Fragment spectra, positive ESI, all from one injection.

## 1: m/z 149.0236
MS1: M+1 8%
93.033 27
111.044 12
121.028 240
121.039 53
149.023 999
The ion is C8H5O3+. Eluted at 10.3 min. Collision energy 30.
Peak assignments: 149.023: C8H5O3+ precursor | 121.028: C7H5O2+ (loss of CO) | 93.033: C6H5O+ (loss of C2O2)

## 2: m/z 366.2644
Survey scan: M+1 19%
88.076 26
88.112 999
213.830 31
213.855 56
The ion is C21H36NO4+. Eluted at 10.3 min. Collision energy 30.
Peak assignments: 88.112: C5H14N+

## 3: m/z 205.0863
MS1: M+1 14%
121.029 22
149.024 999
The ion is C12H13O3+. Eluted at 10.2 min. Collision energy 30.
Peak assignments: 149.024: C8H5O3+ (loss of C4H8)

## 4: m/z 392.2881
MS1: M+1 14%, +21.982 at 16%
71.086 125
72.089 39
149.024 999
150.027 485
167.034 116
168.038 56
No annotation. Eluted at 10.3 min. Collision energy 30.

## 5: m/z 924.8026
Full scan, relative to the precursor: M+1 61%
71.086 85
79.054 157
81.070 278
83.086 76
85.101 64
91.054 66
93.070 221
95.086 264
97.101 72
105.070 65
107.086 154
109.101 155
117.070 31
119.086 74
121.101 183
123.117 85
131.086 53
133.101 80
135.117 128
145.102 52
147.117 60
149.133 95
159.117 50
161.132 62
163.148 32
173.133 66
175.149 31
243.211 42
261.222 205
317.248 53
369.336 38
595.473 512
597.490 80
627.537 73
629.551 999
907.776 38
Level 3: TG 56:6 | C59H102O6 | [M+NH4]+. Eluted at 10.3 min. Collision energy 30.
Peak assignments: 629.551: C41H73O4+ | 597.490: C39H65O4+ | 595.473: C39H63O4+ | 317.248: C21H33O2+ | 261.222: C18H29O+ | 243.211: C18H27+ | 173.133: C13H17+ | 161.132: C12H17+ | 159.117: C12H15+ | 149.133: C11H17+ | 147.117: C11H15+ | 145.102: C11H13+ | 135.117: C10H15+ | 133.101: C10H13+ | 131.086: C10H11+ | 123.117: C9H15+ | 119.086: C9H11+ | 109.101: C8H13+ | 107.086: C8H11+ | 105.070: C8H9+ | 97.101: C7H13+ | 95.086: C7H11+ | 93.070: C7H9+ | 91.054: C7H7+ | 85.101: C6H13+ | 83.086: C6H11+ | 81.070: C6H9+ | 79.054: C6H7+ | 71.086: C5H11+

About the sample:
Organism or sample type: Arabidopsis thaliana
MS platform: Thermo Q Exactive HF hybrid Orbitrap
Material: plant tissue
Method: lipidomics, CSH C18, positive mode
Data set: Arabidopsis Nit1 knockout metabolomics
